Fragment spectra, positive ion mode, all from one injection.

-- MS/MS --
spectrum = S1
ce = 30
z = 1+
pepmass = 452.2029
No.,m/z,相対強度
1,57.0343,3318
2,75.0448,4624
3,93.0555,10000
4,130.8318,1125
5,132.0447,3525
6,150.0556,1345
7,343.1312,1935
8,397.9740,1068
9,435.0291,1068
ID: C21H30N3O8+; most likely C21H26N2O8 as [M+NH4]+. No structure assigned. Class: Benzene and substituted derivatives. (p = 0.92). RT = 660 s.
Assigned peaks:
150.0556 C8H8NO2+
132.0447 C8H6NO+
93.0555 C3H9O3+
75.0448 C3H7O2+
57.0343 C3H5O+
Chance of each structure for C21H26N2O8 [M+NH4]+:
0.21 O=C(Nc1ccc(Cc2ccc(NC(=O)OCC(O)CO)cc2)cc1)OCC(O)CO (in silico)
0.06 O=C(Nc1ccc(Cc2ccc(NC(=O)OC(CO)CO)cc2)cc1)OC(CO)CO
0.73 not listed

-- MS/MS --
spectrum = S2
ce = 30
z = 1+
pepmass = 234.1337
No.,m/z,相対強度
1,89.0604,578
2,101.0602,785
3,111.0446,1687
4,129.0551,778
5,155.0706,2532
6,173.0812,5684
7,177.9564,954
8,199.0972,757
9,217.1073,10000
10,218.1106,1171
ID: Ion formula C10H20NO5+; adduct and structure open. (p = 1.00). RT = 666 s.
Assigned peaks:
217.1073 C10H17O5+ (loss of NH3)
199.0972 C10H15O4+ (loss of H2O + NH3)
173.0812 C8H13O4+ (loss of C2H7NO)
155.0706 C8H11O3+ (loss of C2H9NO2)
129.0551 C6H9O3+
111.0446 C6H7O2+
101.0602 C5H9O2+
89.0604 C4H9O2+

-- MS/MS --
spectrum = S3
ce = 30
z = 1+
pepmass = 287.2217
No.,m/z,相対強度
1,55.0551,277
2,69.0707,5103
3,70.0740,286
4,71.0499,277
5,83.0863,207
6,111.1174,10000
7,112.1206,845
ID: Best structure, with high confidence: 2,2,4-Trimethyl-1,3-pentadienol diisobutyrate, CC(C)C(=O)OCC(C)(C)C(OC(=O)C(C)C)C(C)C (C16H30O4, [M+H]+). Class: Carboxylic acids and derivatives. (p = 0.93). RT = 672 s.
Assigned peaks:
111.1174 C8H15+
69.0707 C5H9+
Chance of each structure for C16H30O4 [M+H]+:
0.93 2,2,4-Trimethyl-1,3-pentadienol diisobutyrate, CC(C)C(=O)OCC(C)(C)C(OC(=O)C(C)C)C(C)C
0.07 not listed

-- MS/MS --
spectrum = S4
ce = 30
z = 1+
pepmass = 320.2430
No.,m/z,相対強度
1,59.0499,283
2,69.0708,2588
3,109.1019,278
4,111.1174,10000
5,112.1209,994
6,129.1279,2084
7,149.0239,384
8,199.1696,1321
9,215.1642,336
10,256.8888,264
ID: C16H34NO5+; most likely C16H30O5 as [M+NH4]+. No structure assigned. (p = 0.95). RT = 672 s.
Assigned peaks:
199.1696 C12H23O2+
129.1279 C8H17O+
111.1174 C8H15+
69.0708 C5H9+

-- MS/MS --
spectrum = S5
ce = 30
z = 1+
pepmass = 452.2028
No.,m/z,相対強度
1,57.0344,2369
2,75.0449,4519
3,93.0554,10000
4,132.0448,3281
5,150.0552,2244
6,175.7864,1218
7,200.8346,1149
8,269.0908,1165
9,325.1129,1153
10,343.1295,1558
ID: C21H30N3O8+; most likely C21H26N2O8 as [M+NH4]+. No structure assigned. Class: Benzene and substituted derivatives. (p = 0.92). RT = 677 s.
Assigned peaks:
343.1295 C18H19N2O5+
269.0908 C12H15NO6+•
150.0552 C8H8NO2+
132.0448 C8H6NO+
93.0554 C3H9O3+
75.0449 C3H7O2+
57.0344 C3H5O+
Chance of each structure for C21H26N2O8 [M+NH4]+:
0.21 O=C(Nc1ccc(Cc2ccc(NC(=O)OCC(O)CO)cc2)cc1)OCC(O)CO (in silico)
0.06 O=C(Nc1ccc(Cc2ccc(NC(=O)OC(CO)CO)cc2)cc1)OC(CO)CO
0.73 not listed

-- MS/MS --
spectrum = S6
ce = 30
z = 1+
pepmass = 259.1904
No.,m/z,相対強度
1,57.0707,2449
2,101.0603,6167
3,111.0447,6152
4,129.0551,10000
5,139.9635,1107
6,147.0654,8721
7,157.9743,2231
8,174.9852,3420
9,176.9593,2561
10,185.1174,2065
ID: C14H27O4+; most likely C14H26O4 as [M+H]+. No structure assigned. Class: Fatty Acyls. (p = 0.98). RT = 682 s.
Assigned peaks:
185.1174 C10H17O3+ (loss of C4H10O)
147.0654 C6H11O4+
129.0551 C6H9O3+
111.0447 C6H7O2+
101.0603 C5H9O2+
57.0707 C4H9+
Chance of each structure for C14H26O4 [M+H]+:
0.49 Diisobutyl adipate, CC(C)COC(=O)CCCCC(=O)OCC(C)C
0.13 dibutyladipate, CCCCOC(=O)CCCCC(=O)OCCCC
0.38 not listed

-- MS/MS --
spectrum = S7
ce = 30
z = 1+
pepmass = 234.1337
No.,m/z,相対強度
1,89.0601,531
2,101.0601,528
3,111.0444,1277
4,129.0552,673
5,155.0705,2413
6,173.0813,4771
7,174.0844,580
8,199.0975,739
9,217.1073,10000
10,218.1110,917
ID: Ion formula C10H20NO5+; adduct and structure open. (p = 1.00). RT = 684 s.
Assigned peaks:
217.1073 C10H17O5+ (loss of NH3)
199.0975 C10H15O4+ (loss of H2O + NH3)
173.0813 C8H13O4+ (loss of C2H7NO)
155.0705 C8H11O3+ (loss of C2H9NO2)
129.0552 C6H9O3+
111.0444 C6H7O2+
101.0601 C5H9O2+
89.0601 C4H9O2+

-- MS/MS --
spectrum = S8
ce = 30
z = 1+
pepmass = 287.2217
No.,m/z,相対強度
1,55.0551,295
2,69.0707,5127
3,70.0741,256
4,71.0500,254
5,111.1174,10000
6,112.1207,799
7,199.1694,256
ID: Best structure, with high confidence: 2,2,4-Trimethyl-1,3-pentadienol diisobutyrate, CC(C)C(=O)OCC(C)(C)C(OC(=O)C(C)C)C(C)C (C16H30O4, [M+H]+). Class: Carboxylic acids and derivatives. (p = 0.93). RT = 689 s.
Assigned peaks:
111.1174 C8H15+
69.0707 C5H9+
Chance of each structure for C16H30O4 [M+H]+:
0.93 2,2,4-Trimethyl-1,3-pentadienol diisobutyrate, CC(C)C(=O)OCC(C)(C)C(OC(=O)C(C)C)C(C)C
0.07 not listed

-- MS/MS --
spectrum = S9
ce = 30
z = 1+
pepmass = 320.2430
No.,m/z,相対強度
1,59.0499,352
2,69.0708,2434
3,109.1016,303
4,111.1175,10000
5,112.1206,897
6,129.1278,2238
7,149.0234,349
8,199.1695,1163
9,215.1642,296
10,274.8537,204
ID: C16H34NO5+; most likely C16H30O5 as [M+NH4]+. No structure assigned. (p = 0.96). RT = 690 s.
Assigned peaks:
199.1695 C12H23O2+
129.1278 C8H17O+
111.1175 C8H15+
69.0708 C5H9+

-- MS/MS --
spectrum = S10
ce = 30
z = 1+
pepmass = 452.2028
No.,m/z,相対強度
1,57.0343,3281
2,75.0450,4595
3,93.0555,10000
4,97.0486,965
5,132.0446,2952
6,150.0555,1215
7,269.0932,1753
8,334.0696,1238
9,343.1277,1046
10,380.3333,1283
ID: C21H30N3O8+; most likely C21H26N2O8 as [M+NH4]+. No structure assigned. Class: Benzene and substituted derivatives. (p = 0.93). RT = 695 s.
Assigned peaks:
343.1277 C15H21NO8+•
334.0696 C16H14O8+•
150.0555 C8H8NO2+
132.0446 C8H6NO+
93.0555 C3H9O3+
75.0450 C3H7O2+
57.0343 C3H5O+
Chance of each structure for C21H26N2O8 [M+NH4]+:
0.21 O=C(Nc1ccc(Cc2ccc(NC(=O)OCC(O)CO)cc2)cc1)OCC(O)CO (in silico)
0.06 O=C(Nc1ccc(Cc2ccc(NC(=O)OC(CO)CO)cc2)cc1)OC(CO)CO
0.73 not listed

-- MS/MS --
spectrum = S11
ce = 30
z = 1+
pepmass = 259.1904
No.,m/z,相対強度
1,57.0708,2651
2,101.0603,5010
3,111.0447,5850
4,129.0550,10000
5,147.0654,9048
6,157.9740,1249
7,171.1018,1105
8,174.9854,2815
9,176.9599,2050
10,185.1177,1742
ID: C14H27O4+; most likely C14H26O4 as [M+H]+. No structure assigned. Class: Fatty Acyls. (p = 0.98). RT = 699 s.
Assigned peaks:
185.1177 C10H17O3+ (loss of C4H10O)
171.1018 C9H15O3+ (loss of C5H12O)
147.0654 C6H11O4+
129.0550 C6H9O3+
111.0447 C6H7O2+
101.0603 C5H9O2+
57.0708 C4H9+
Chance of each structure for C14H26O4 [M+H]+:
0.49 Diisobutyl adipate, CC(C)COC(=O)CCCCC(=O)OCC(C)C
0.13 dibutyladipate, CCCCOC(=O)CCCCC(=O)OCCCC
0.38 not listed

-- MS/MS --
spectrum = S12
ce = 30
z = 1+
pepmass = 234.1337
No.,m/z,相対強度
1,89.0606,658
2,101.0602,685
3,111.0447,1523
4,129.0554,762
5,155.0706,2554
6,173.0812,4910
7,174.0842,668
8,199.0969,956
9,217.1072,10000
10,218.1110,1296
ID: Ion formula C10H20NO5+; adduct and structure open. (p = 1.00). RT = 701 s.
Assigned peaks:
217.1072 C10H17O5+ (loss of NH3)
199.0969 C10H15O4+ (loss of H2O + NH3)
173.0812 C8H13O4+ (loss of C2H7NO)
155.0706 C8H11O3+ (loss of C2H9NO2)
129.0554 C6H9O3+
111.0447 C6H7O2+
101.0602 C5H9O2+
89.0606 C4H9O2+

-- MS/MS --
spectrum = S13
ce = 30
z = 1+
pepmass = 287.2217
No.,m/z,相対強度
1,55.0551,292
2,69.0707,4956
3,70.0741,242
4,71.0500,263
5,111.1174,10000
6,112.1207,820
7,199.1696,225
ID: Best structure, with high confidence: 2,2,4-Trimethyl-1,3-pentadienol diisobutyrate, CC(C)C(=O)OCC(C)(C)C(OC(=O)C(C)C)C(C)C (C16H30O4, [M+H]+). Class: Carboxylic acids and derivatives. (p = 0.93). RT = 706 s.
Assigned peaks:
111.1174 C8H15+
69.0707 C5H9+
Chance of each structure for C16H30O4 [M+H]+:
0.93 2,2,4-Trimethyl-1,3-pentadienol diisobutyrate, CC(C)C(=O)OCC(C)(C)C(OC(=O)C(C)C)C(C)C
0.07 not listed

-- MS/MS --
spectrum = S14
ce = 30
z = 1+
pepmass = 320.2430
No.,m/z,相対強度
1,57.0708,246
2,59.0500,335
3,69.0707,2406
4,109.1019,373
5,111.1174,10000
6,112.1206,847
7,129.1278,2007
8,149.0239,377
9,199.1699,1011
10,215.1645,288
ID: C16H34NO5+; most likely C16H30O5 as [M+NH4]+. No structure assigned. (p = 0.95). RT = 707 s.
Assigned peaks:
199.1699 C12H23O2+
129.1278 C8H17O+
111.1174 C8H15+
69.0707 C5H9+

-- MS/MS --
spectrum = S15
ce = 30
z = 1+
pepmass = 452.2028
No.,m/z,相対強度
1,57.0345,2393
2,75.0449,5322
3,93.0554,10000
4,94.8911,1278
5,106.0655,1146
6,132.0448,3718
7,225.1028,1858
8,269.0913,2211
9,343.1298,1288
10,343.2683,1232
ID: C21H30N3O8+; most likely C21H26N2O8 as [M+NH4]+. No structure assigned. Class: Benzene and substituted derivatives. (p = 0.93). RT = 713 s.
Assigned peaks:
343.1298 C18H19N2O5+
225.1028 C14H13N2O+
132.0448 C8H6NO+
106.0655 C7H8N+
93.0554 C3H9O3+
75.0449 C3H7O2+
57.0345 C3H5O+
Chance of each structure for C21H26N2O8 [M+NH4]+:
0.21 O=C(Nc1ccc(Cc2ccc(NC(=O)OCC(O)CO)cc2)cc1)OCC(O)CO (in silico)
0.06 O=C(Nc1ccc(Cc2ccc(NC(=O)OC(CO)CO)cc2)cc1)OC(CO)CO
0.73 not listed

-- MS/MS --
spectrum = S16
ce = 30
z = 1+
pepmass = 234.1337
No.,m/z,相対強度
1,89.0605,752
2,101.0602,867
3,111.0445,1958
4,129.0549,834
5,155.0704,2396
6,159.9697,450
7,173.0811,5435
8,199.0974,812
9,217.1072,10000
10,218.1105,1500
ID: Ion formula C10H20NO5+; adduct and structure open. (p = 1.00). RT = 719 s.
Assigned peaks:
217.1072 C10H17O5+ (loss of NH3)
199.0974 C10H15O4+ (loss of H2O + NH3)
173.0811 C8H13O4+ (loss of C2H7NO)
155.0704 C8H11O3+ (loss of C2H9NO2)
129.0549 C6H9O3+
111.0445 C6H7O2+
101.0602 C5H9O2+
89.0605 C4H9O2+

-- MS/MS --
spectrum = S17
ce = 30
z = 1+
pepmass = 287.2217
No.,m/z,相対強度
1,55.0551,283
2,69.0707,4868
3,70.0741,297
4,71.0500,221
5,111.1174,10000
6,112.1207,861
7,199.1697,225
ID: Best structure, with high confidence: 2,2,4-Trimethyl-1,3-pentadienol diisobutyrate, CC(C)C(=O)OCC(C)(C)C(OC(=O)C(C)C)C(C)C (C16H30O4, [M+H]+). Class: Carboxylic acids and derivatives. (p = 0.93). RT = 723 s.
Assigned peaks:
111.1174 C8H15+
69.0707 C5H9+
Chance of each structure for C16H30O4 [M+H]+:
0.93 2,2,4-Trimethyl-1,3-pentadienol diisobutyrate, CC(C)C(=O)OCC(C)(C)C(OC(=O)C(C)C)C(C)C
0.07 not listed

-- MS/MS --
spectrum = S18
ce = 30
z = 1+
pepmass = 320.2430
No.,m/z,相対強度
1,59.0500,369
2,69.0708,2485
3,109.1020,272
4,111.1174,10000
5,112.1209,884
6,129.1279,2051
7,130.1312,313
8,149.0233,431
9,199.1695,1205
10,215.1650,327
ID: C16H34NO5+; most likely C16H30O5 as [M+NH4]+. No structure assigned. (p = 0.95). RT = 725 s.
Assigned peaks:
199.1695 C12H23O2+
129.1279 C8H17O+
111.1174 C8H15+
69.0708 C5H9+

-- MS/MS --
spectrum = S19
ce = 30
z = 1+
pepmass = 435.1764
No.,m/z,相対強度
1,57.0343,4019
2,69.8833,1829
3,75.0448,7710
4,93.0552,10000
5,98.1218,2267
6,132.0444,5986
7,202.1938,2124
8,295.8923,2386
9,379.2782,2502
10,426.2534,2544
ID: Ion formula C21H27N2O8+; adduct and structure open. This ion alone may not settle the call. (p = 0.90). RT = 728 s.
Assigned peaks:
132.0444 C8H6NO+
93.0552 C3H9O3+
75.0448 C3H7O2+
57.0343 C3H5O+

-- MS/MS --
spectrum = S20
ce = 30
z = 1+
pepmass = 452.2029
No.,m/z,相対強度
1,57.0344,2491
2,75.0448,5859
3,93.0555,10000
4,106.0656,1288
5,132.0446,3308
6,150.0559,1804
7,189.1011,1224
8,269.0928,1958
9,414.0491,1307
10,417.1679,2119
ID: C21H30N3O8+; most likely C21H26N2O8 as [M+NH4]+. No structure assigned. Class: Benzene and substituted derivatives. (p = 0.92). RT = 730 s.
Assigned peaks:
417.1679 C21H25N2O7+ (loss of H2O + NH3)
150.0559 C8H8NO2+
132.0446 C8H6NO+
106.0656 C7H8N+
93.0555 C3H9O3+
75.0448 C3H7O2+
57.0344 C3H5O+
Chance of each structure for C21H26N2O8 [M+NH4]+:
0.21 O=C(Nc1ccc(Cc2ccc(NC(=O)OCC(O)CO)cc2)cc1)OCC(O)CO (in silico)
0.06 O=C(Nc1ccc(Cc2ccc(NC(=O)OC(CO)CO)cc2)cc1)OC(CO)CO
0.73 not listed

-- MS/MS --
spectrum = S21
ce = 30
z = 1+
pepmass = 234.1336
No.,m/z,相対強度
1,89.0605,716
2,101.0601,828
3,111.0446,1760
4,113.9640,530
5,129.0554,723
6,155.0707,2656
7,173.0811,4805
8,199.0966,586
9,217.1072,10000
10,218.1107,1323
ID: Ion formula C10H20NO5+; adduct and structure open. (p = 1.00). RT = 736 s.
Assigned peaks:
217.1072 C10H17O5+ (loss of NH3)
199.0966 C10H15O4+ (loss of H2O + NH3)
173.0811 C8H13O4+ (loss of C2H7NO)
155.0707 C8H11O3+ (loss of C2H9NO2)
129.0554 C6H9O3+
111.0446 C6H7O2+
101.0601 C5H9O2+
89.0605 C4H9O2+

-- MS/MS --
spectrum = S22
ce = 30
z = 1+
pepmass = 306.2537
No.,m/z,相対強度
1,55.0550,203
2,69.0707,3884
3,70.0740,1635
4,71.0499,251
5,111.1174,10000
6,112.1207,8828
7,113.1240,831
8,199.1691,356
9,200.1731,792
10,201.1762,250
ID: Unassigned. RT = 736 s

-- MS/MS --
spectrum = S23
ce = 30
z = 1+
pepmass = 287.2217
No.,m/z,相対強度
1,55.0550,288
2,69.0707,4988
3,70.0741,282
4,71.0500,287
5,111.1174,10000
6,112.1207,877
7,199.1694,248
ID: [M+H]+ of 2,2,4-Trimethyl-1,3-pentadienol diisobutyrate (C16H30O4); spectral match. CC(C)C(=O)OCC(C)(C)C(OC(=O)C(C)C)C(C)C. Class: Carboxylic acids and derivatives. RT = 740 s.
Assigned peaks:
111.1174 C8H15+
71.0500 C4H7O+
69.0707 C5H9+
55.0550 C4H7+

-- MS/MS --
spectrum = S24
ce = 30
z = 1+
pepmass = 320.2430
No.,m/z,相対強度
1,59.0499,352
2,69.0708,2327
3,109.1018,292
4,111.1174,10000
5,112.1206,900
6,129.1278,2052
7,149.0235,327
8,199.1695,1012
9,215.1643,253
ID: C16H34NO5+; most likely C16H30O5 as [M+NH4]+. No structure assigned. (p = 0.96). RT = 742 s.
Assigned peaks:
199.1695 C12H23O2+
129.1278 C8H17O+
111.1174 C8H15+
69.0708 C5H9+

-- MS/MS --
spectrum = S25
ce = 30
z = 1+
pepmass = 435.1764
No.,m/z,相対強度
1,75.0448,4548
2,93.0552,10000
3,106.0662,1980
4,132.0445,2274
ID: Ion formula C21H27N2O8+; adduct and structure open. This ion alone may not settle the call. (p = 0.92). RT = 746 s.
Assigned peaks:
132.0445 C8H6NO+
106.0662 C7H8N+
93.0552 C3H9O3+
75.0448 C3H7O2+

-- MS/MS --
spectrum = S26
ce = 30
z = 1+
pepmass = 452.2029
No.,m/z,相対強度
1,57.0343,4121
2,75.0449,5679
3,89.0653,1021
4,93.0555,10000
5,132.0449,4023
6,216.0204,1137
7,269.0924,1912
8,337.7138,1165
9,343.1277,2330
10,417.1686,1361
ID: C21H30N3O8+; most likely C21H26N2O8 as [M+NH4]+. No structure assigned. Class: Benzene and substituted derivatives. (p = 0.93). RT = 747 s.
Assigned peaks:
343.1277 C15H21NO8+•
132.0449 C8H6NO+
93.0555 C3H9O3+
75.0449 C3H7O2+
57.0343 C3H5O+
Chance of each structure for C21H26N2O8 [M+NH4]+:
0.21 O=C(Nc1ccc(Cc2ccc(NC(=O)OCC(O)CO)cc2)cc1)OCC(O)CO (in silico)
0.06 O=C(Nc1ccc(Cc2ccc(NC(=O)OC(CO)CO)cc2)cc1)OC(CO)CO
0.73 not listed

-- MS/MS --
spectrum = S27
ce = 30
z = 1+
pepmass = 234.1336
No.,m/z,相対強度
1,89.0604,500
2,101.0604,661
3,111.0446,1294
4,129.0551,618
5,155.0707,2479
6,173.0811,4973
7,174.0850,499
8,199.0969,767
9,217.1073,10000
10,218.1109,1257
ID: Ion formula C10H20NO5+; adduct and structure open. (p = 1.00). RT = 753 s.
Assigned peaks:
217.1073 C10H17O5+ (loss of NH3)
199.0969 C10H15O4+ (loss of H2O + NH3)
173.0811 C8H13O4+ (loss of C2H7NO)
155.0707 C8H11O3+ (loss of C2H9NO2)
129.0551 C6H9O3+
111.0446 C6H7O2+
101.0604 C5H9O2+
89.0604 C4H9O2+

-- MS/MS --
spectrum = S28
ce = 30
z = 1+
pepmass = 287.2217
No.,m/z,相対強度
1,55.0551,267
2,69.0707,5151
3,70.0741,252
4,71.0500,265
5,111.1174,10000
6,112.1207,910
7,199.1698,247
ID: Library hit: 2,2,4-Trimethyl-1,3-pentadienol diisobutyrate; C16H30O4; [M+H]+; CC(C)C(=O)OCC(C)(C)C(OC(=O)C(C)C)C(C)C. Compound class: Organic acids and derivatives / Carboxylic acids and derivatives. RT = 757 s.
Assigned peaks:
111.1174 C8H15+
71.0500 C4H7O+
69.0707 C5H9+
55.0551 C4H7+

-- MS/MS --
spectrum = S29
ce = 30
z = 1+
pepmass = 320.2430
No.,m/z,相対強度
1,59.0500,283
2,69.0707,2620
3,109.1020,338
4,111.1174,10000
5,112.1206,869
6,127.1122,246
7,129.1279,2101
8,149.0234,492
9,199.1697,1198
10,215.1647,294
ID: C16H34NO5+; most likely C16H30O5 as [M+NH4]+. No structure assigned. (p = 0.95). RT = 759 s.
Assigned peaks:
199.1697 C12H23O2+
129.1279 C8H17O+
111.1174 C8H15+
69.0707 C5H9+

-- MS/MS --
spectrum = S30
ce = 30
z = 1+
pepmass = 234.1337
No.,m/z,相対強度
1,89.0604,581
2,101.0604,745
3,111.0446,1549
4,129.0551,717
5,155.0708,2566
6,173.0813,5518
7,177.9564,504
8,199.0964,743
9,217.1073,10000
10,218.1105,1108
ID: Ion formula C10H20NO5+; adduct and structure open. (p = 1.00). RT = 771 s.
Assigned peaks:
217.1073 C10H17O5+ (loss of NH3)
199.0964 C10H15O4+ (loss of H2O + NH3)
173.0813 C8H13O4+ (loss of C2H7NO)
155.0708 C8H11O3+ (loss of C2H9NO2)
129.0551 C6H9O3+
111.0446 C6H7O2+
101.0604 C5H9O2+
89.0604 C4H9O2+

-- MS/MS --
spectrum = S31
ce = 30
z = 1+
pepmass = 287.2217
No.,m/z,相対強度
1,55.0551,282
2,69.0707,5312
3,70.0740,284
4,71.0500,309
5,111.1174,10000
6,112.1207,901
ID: Putatively 2,2,4-Trimethyl-1,3-pentadienol diisobutyrate (C16H30O4, [M+H]+): CC(C)C(=O)OCC(C)(C)C(OC(=O)C(C)C)C(C)C. Compound class: Organic acids and derivatives / Carboxylic acids and derivatives. RT = 774 s.
Assigned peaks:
111.1174 C8H15+
71.0500 C4H7O+
69.0707 C5H9+
55.0551 C4H7+

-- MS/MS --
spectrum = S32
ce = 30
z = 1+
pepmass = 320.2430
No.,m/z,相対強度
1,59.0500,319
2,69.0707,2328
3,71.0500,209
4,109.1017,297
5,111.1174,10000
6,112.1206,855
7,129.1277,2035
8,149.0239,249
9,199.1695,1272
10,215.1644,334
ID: C16H34NO5+; most likely C16H30O5 as [M+NH4]+. No structure assigned. (p = 0.95). RT = 777 s.
Assigned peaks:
199.1695 C12H23O2+
129.1277 C8H17O+
111.1174 C8H15+
69.0707 C5H9+

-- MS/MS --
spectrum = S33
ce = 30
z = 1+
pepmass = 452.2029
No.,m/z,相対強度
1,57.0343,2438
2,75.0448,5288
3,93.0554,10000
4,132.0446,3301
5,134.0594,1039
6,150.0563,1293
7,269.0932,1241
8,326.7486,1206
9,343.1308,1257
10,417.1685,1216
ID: C21H30N3O8+; most likely C21H26N2O8 as [M+NH4]+. No structure assigned. Class: Benzene and substituted derivatives. (p = 0.93). RT = 780 s.
Assigned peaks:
343.1308 C18H19N2O5+
150.0563 C8H8NO2+
132.0446 C8H6NO+
93.0554 C3H9O3+
75.0448 C3H7O2+
57.0343 C3H5O+
Chance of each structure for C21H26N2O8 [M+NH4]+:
0.21 O=C(Nc1ccc(Cc2ccc(NC(=O)OCC(O)CO)cc2)cc1)OCC(O)CO (in silico)
0.06 O=C(Nc1ccc(Cc2ccc(NC(=O)OC(CO)CO)cc2)cc1)OC(CO)CO
0.73 not listed

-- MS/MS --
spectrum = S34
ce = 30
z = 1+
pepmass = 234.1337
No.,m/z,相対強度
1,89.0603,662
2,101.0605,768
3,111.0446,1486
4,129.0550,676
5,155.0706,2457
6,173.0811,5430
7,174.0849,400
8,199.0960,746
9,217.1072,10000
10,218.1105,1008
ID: Ion formula C10H20NO5+; adduct and structure open. (p = 1.00). RT = 789 s.
Assigned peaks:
217.1072 C10H17O5+ (loss of NH3)
173.0811 C8H13O4+ (loss of C2H7NO)
155.0706 C8H11O3+ (loss of C2H9NO2)
129.0550 C6H9O3+
111.0446 C6H7O2+
101.0605 C5H9O2+
89.0603 C4H9O2+

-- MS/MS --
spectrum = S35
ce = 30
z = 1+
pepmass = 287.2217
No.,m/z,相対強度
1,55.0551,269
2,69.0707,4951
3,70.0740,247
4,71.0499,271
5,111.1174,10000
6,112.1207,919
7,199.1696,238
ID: C16H30O4, seen as [M+H]+. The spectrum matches 2,2,4-Trimethyl-1,3-pentadienol diisobutyrate, CC(C)C(=O)OCC(C)(C)C(OC(=O)C(C)C)C(C)C (MSI level 2). Compound class: Organic acids and derivatives / Carboxylic acids and derivatives. RT = 790 s.
Assigned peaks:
111.1174 C8H15+
71.0499 C4H7O+
69.0707 C5H9+
55.0551 C4H7+

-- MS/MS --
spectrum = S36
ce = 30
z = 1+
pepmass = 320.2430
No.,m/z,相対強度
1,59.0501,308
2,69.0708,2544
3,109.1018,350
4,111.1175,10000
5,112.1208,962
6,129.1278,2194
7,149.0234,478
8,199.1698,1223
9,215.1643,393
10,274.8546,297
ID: C16H34NO5+; most likely C16H30O5 as [M+NH4]+. No structure assigned. (p = 0.95). RT = 794 s.
Assigned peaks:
199.1698 C12H23O2+
129.1278 C8H17O+
111.1175 C8H15+
69.0708 C5H9+

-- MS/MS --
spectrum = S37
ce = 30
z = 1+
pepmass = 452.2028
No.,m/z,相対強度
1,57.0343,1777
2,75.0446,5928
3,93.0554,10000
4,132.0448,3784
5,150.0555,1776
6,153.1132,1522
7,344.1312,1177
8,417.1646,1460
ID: C21H30N3O8+; most likely C21H26N2O8 as [M+NH4]+. No structure assigned. Class: Benzene and substituted derivatives. (p = 0.93). RT = 798 s.
Assigned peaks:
150.0555 C8H8NO2+
132.0448 C8H6NO+
93.0554 C3H9O3+
75.0446 C3H7O2+
57.0343 C3H5O+
Chance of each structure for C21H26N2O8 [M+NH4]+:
0.21 O=C(Nc1ccc(Cc2ccc(NC(=O)OCC(O)CO)cc2)cc1)OCC(O)CO (in silico)
0.06 O=C(Nc1ccc(Cc2ccc(NC(=O)OC(CO)CO)cc2)cc1)OC(CO)CO
0.73 not listed

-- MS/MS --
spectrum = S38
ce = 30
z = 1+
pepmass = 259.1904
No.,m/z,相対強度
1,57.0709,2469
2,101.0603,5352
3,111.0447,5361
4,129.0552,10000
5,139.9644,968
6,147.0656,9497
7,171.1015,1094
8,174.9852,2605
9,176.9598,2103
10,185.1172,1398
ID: C14H27O4+; most likely C14H26O4 as [M+H]+. No structure assigned. Class: Fatty Acyls. (p = 0.98). RT = 803 s.
Assigned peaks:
185.1172 C10H17O3+ (loss of C4H10O)
171.1015 C9H15O3+ (loss of C5H12O)
147.0656 C6H11O4+
129.0552 C6H9O3+
111.0447 C6H7O2+
101.0603 C5H9O2+
57.0709 C4H9+
Chance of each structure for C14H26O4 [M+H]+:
0.49 Diisobutyl adipate, CC(C)COC(=O)CCCCC(=O)OCC(C)C
0.13 dibutyladipate, CCCCOC(=O)CCCCC(=O)OCCCC
0.38 not listed

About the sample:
Species named by the depositors: Reticulitermes speratus
Acquired on: Q Exactive
Sample metadata: tissue: King food; organism: Reticulitermes speratus; isolate: KF_MT548
Repository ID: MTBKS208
